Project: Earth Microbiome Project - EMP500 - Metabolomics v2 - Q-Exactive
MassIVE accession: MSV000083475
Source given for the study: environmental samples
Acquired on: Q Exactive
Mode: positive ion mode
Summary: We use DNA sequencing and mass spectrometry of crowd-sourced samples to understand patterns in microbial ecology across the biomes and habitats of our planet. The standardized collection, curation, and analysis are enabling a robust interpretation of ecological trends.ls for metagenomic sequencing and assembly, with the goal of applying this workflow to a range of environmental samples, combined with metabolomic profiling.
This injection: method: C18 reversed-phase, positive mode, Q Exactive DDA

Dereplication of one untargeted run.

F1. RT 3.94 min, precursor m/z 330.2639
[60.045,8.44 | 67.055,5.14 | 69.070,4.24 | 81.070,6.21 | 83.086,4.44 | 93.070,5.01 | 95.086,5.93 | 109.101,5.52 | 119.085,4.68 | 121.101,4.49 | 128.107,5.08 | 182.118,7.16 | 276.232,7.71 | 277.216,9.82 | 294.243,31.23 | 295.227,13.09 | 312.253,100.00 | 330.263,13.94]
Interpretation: Ion formula C18H36NO4+; adduct and structure open.
Assigned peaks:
- 60.045 = C2H6NO+
- 67.055 = C5H7+
- 69.070 = C5H9+
- 81.070 = C6H9+
- 83.086 = C6H11+
- 93.070 = C7H9+
- 95.086 = C7H11+
- 109.101 = C8H13+
- 119.085 = C9H11+
- 128.107 = C7H14NO+
- 276.232 = C18H30NO+ (loss of 3 H2O)
- 277.216 = C18H29O2+ (loss of 2 H2O + NH3)
- 294.243 = C18H32NO2+ (loss of 2 H2O)
- 295.227 = C18H31O3+ (loss of H2O + NH3)
- 312.253 = C18H34NO3+ (loss of H2O)
- 330.263 = precursor

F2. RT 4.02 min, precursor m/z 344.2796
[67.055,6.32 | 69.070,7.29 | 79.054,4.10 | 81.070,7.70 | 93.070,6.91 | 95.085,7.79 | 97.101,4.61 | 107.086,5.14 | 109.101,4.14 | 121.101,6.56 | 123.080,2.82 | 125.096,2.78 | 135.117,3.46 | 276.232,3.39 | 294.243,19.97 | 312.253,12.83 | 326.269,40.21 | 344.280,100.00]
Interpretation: Ion formula C19H38NO4+; adduct and structure open.
Assigned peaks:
- 67.055 = C5H7+
- 69.070 = C5H9+
- 79.054 = C6H7+
- 81.070 = C6H9+
- 93.070 = C7H9+
- 95.085 = C7H11+
- 97.101 = C7H13+
- 107.086 = C8H11+
- 109.101 = C8H13+
- 123.080 = C8H11O+
- 125.096 = C8H13O+
- 276.232 = C18H30NO+ (loss of CH8O3)
- 294.243 = C18H32NO2+ (loss of CH6O2)
- 312.253 = C18H34NO3+ (loss of CH4O)
- 326.269 = C19H36NO3+ (loss of H2O)
- 344.280 = precursor

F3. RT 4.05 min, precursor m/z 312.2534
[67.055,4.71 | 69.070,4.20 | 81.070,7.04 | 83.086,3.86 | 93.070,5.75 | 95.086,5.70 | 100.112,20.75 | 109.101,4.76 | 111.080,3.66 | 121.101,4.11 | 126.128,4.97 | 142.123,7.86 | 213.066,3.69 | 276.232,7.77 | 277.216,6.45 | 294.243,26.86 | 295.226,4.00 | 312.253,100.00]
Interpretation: Ion formula C18H34NO3+; adduct and structure open.
Assigned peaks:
- 67.055 = C5H7+
- 69.070 = C5H9+
- 81.070 = C6H9+
- 83.086 = C6H11+
- 93.070 = C7H9+
- 95.086 = C7H11+
- 100.112 = C6H14N+
- 109.101 = C8H13+
- 111.080 = C7H11O+
- 126.128 = C8H16N+ (loss of C10H18O3)
- 142.123 = C8H16NO+ (loss of C10H18O2)
- 276.232 = C18H30NO+ (loss of 2 H2O)
- 277.216 = C18H29O2+ (loss of H2O + NH3)
- 294.243 = C18H32NO2+ (loss of H2O)
- 295.226 = C18H31O3+ (loss of NH3)
- 312.253 = precursor

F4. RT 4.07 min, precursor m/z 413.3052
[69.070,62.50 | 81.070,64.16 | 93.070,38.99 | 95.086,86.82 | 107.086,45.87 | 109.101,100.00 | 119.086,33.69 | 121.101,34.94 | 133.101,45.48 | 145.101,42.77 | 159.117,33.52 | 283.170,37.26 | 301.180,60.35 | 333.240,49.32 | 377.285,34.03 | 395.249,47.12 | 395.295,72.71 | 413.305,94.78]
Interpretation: Ion formula C27H41O3+; adduct and structure open.
Assigned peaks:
- 69.070 = C5H9+
- 81.070 = C6H9+
- 93.070 = C7H9+
- 95.086 = C7H11+
- 107.086 = C8H11+
- 109.101 = C8H13+
- 119.086 = C9H11+
- 283.170 = C19H23O2+ (loss of C8H18O)
- 301.180 = C19H25O3+ (loss of C8H16)
- 377.285 = C27H37O+ (loss of 2 H2O)
- 395.295 = C27H39O2+ (loss of H2O)
- 413.305 = precursor

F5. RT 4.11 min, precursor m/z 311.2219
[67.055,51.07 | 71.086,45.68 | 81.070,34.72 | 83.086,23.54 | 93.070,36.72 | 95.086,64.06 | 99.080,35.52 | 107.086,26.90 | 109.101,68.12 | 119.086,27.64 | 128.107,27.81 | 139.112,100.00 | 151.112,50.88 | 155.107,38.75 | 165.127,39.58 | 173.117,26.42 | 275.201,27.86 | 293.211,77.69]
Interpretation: Ion formula C18H31O4+; adduct and structure open.
Assigned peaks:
- 67.055 = C5H7+
- 71.086 = C5H11+
- 81.070 = C6H9+
- 83.086 = C6H11+
- 93.070 = C7H9+
- 95.086 = C7H11+
- 99.080 = C6H11O+
- 107.086 = C8H11+
- 109.101 = C8H13+
- 119.086 = C9H11+ (loss of C9H20O4)
- 139.112 = C9H15O+ (loss of C9H16O3)
- 151.112 = C10H15O+ (loss of C8H16O3)
- 155.107 = C9H15O2+ (loss of C9H16O2)
- 165.127 = C11H17O+ (loss of C7H14O3)
- 173.117 = C9H17O3+ (loss of C9H14O)
- 275.201 = C18H27O2+ (loss of 2 H2O)
- 293.211 = C18H29O3+ (loss of H2O)

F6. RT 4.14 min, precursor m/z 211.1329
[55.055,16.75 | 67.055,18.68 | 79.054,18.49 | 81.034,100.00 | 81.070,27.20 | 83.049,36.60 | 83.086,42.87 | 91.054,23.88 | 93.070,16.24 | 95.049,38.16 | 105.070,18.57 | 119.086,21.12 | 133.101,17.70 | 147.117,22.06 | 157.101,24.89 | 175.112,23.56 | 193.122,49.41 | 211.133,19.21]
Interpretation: Ion formula C12H19O3+; adduct and structure open.
Assigned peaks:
- 55.055 = C4H7+ (loss of C8H12O3)
- 67.055 = C5H7+ (loss of C7H12O3)
- 79.054 = C6H7+ (loss of C6H12O3)
- 81.034 = C5H5O+ (loss of C7H14O2)
- 81.070 = C6H9+ (loss of C6H10O3)
- 83.049 = C5H7O+ (loss of C7H12O2)
- 83.086 = C6H11+ (loss of C6H8O3)
- 91.054 = C7H7+ (loss of C5H12O3)
- 93.070 = C7H9+ (loss of C5H10O3)
- 95.049 = C6H7O+ (loss of C6H12O2)
- 105.070 = C8H9+ (loss of C4H10O3)
- 119.086 = C9H11+ (loss of C3H8O3)
- 157.101 = C12H13+ (loss of 3 H2O)
- 175.112 = C12H15O+ (loss of 2 H2O)
- 193.122 = C12H17O2+ (loss of H2O)
- 211.133 = precursor

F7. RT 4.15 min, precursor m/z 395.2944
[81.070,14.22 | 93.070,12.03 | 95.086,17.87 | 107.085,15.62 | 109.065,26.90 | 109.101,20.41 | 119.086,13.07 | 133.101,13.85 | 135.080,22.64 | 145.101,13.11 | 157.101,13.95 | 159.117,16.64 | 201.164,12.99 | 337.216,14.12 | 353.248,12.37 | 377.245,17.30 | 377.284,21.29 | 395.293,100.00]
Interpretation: Tentative composition C27H39O2+.
Assigned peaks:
- 81.070 = C6H9+
- 93.070 = C7H9+
- 95.086 = C7H11+
- 107.085 = C8H11+
- 109.065 = C7H9O+
- 109.101 = C8H13+
- 119.086 = C9H11+
- 135.080 = C9H11O+
- 157.101 = C12H13+
- 201.164 = C15H21+ (loss of C12H18O2)
- 337.216 = C23H29O2+ (loss of C4H10)
- 353.248 = C24H33O2+ (loss of C3H6)
- 377.284 = C27H37O+ (loss of H2O)
- 395.293 = precursor
Chance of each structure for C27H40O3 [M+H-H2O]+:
- Calcipotriol, C=C1C(=CC=C2CCCC3(C)C2CCC3C(C)C=CC(O)C2CC2)CC(O)CC1O 0.19
- other 0.81

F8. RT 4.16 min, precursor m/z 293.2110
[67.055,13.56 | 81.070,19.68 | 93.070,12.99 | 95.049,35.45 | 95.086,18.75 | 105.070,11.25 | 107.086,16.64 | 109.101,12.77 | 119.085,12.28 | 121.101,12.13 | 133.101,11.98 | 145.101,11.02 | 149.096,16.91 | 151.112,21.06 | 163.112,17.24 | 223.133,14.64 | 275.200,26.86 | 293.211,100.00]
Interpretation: Ion formula C18H29O3+; adduct and structure open. Likely class: Fatty Acyls.
Assigned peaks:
- 67.055 = C5H7+
- 81.070 = C6H9+
- 93.070 = C7H9+
- 95.049 = C6H7O+ (loss of C12H22O2)
- 95.086 = C7H11+ (loss of C11H18O3)
- 105.070 = C8H9+ (loss of C10H20O3)
- 107.086 = C8H11+ (loss of C10H18O3)
- 109.101 = C8H13+ (loss of C10H16O3)
- 119.085 = C9H11+ (loss of C9H18O3)
- 149.096 = C10H13O+ (loss of C8H16O2)
- 151.112 = C10H15O+ (loss of C8H14O2)
- 163.112 = C11H15O+ (loss of C7H14O2)
- 223.133 = C13H19O3+ (loss of C5H10)
- 293.211 = precursor

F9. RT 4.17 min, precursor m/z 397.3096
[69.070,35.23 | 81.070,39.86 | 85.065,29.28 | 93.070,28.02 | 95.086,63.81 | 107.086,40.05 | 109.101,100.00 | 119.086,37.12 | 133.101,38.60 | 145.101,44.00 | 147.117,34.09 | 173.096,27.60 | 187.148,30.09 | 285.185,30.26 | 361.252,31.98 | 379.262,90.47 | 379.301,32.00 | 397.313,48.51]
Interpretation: Ion formula C27H41O2+; adduct and structure open. Likely class: Steroids and steroid derivatives.
Assigned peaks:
- 69.070 = C5H9+
- 81.070 = C6H9+
- 85.065 = C5H9O+
- 93.070 = C7H9+
- 95.086 = C7H11+
- 107.086 = C8H11+
- 109.101 = C8H13+
- 119.086 = C9H11+
- 173.096 = C12H13O+
- 187.148 = C14H19+
- 285.185 = C19H25O2+ (loss of C8H16)
- 397.313 = precursor

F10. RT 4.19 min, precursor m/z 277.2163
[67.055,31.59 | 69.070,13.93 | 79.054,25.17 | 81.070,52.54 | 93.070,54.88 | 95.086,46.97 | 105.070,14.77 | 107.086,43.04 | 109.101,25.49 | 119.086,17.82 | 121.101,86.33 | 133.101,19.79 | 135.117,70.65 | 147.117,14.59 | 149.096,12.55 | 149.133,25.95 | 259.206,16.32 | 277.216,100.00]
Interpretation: Ion formula C18H29O2+; adduct and structure open.
Assigned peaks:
- 67.055 = C5H7+
- 69.070 = C5H9+
- 79.054 = C6H7+ (loss of C12H22O2)
- 81.070 = C6H9+ (loss of C12H20O2)
- 93.070 = C7H9+ (loss of C11H20O2)
- 95.086 = C7H11+ (loss of C11H18O2)
- 105.070 = C8H9+ (loss of C10H20O2)
- 107.086 = C8H11+ (loss of C10H18O2)
- 109.101 = C8H13+ (loss of C10H16O2)
- 119.086 = C9H11+ (loss of C9H18O2)
- 149.096 = C10H13O+ (loss of C8H16O)
- 259.206 = C18H27O+ (loss of H2O)
- 277.216 = precursor

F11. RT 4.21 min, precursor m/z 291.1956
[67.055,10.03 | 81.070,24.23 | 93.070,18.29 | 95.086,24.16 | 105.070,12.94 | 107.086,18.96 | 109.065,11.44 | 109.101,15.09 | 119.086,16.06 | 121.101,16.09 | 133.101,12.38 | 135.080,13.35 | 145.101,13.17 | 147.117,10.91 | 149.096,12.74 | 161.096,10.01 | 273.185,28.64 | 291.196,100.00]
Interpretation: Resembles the [M+H-2H2O]+ spectrum of FA 18:2;O3 (m/z 293.2111); the precursor differs by -H2. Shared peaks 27, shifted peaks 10. That gives C18H27O3+. The scaffold is a hypothesis.
Assigned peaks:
- 67.055 = C5H7+
- 81.070 = C6H9+
- 93.070 = C7H9+ (loss of C11H18O3)
- 95.086 = C7H11+ (loss of C11H16O3)
- 105.070 = C8H9+ (loss of C10H18O3)
- 107.086 = C8H11+ (loss of C10H16O3)
- 109.065 = C7H9O+ (loss of C11H18O2)
- 109.101 = C8H13+ (loss of C10H14O3)
- 119.086 = C9H11+ (loss of C9H16O3)
- 135.080 = C9H11O+ (loss of C9H16O2)
- 149.096 = C10H13O+ (loss of C8H14O2)
- 161.096 = C11H13O+ (loss of C7H14O2)
- 273.185 = C18H25O2+ (loss of H2O)
- 291.196 = precursor

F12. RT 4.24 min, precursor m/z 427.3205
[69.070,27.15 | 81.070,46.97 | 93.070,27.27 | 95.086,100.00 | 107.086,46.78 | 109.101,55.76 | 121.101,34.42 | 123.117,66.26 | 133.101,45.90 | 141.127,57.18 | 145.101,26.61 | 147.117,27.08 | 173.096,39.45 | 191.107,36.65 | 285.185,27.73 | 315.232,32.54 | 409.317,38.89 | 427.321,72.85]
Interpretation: Ion formula C28H43O3+; adduct and structure open.
Assigned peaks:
- 69.070 = C5H9+
- 81.070 = C6H9+
- 93.070 = C7H9+
- 95.086 = C7H11+
- 107.086 = C8H11+
- 109.101 = C8H13+
- 141.127 = C9H17O+
- 173.096 = C12H13O+
- 191.107 = C12H15O2+
- 285.185 = C19H25O2+ (loss of C9H18O)
- 315.232 = C21H31O2+ (loss of C7H12O)
- 427.321 = precursor
